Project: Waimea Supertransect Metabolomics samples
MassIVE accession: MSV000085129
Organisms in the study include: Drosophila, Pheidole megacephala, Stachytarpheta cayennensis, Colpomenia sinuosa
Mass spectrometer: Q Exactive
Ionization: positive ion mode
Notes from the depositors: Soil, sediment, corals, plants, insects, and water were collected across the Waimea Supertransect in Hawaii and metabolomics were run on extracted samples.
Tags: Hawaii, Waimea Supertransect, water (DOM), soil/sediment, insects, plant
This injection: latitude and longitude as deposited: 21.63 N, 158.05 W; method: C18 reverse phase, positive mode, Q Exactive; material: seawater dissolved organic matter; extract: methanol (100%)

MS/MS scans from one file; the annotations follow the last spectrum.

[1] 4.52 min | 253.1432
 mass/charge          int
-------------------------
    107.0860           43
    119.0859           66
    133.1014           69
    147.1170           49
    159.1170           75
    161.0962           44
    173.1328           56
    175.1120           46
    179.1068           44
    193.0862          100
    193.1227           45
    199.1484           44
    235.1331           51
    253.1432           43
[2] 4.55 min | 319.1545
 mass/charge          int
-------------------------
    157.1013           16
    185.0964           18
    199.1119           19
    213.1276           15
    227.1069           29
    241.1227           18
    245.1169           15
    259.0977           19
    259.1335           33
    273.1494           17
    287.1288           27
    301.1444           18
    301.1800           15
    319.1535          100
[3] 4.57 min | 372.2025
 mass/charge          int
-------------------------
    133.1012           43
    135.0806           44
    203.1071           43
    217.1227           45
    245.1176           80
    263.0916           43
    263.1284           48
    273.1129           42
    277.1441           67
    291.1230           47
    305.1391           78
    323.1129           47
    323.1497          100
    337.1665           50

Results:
1 (253.1432): Composition C14H21O4+; not identified further.
Peaks:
- 107.0860 C8H11+
- 119.0859 C9H11+
- 133.1014 C10H13+
- 147.1170 C11H15+
- 159.1170 C12H15+ (C2H6O4 lost)
- 161.0962 C11H13O+ (C3H8O3 lost)
- 173.1328 C13H17+ (CH4O4 lost)
- 175.1120 C12H15O+ (C2H6O3 lost)
- 179.1068 C11H15O2+ (C3H6O2 lost)
- 193.0862 C11H13O3+ (C3H8O lost)
- 193.1227 C12H17O2+ (C2H4O2 lost)
- 235.1331 C14H19O3+ (H2O lost)
- 253.1432 precursor
2 (319.1545): No annotation.
3 (372.2025): C18H30NO7+; most likely C18H26O7 as [M+NH4]+. No structure assigned. Class: Prenol lipids.
Peaks:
- 133.1012 C10H13+
- 135.0806 C9H11O+
- 203.1071 C13H15O2+
- 245.1176 C15H17O3+
- 263.1284 C15H19O4+
- 273.1129 C16H17O4+ (C2H13NO3 lost)
- 277.1441 C16H21O4+ (C2H9NO3 lost)
- 291.1230 C16H19O5+ (C2H11NO2 lost)
- 305.1391 C17H21O5+ (CH9NO2 lost)
- 323.1497 C17H23O6+ (CH7NO lost)
- 337.1665 C18H25O6+ (H2O + NH3 lost)
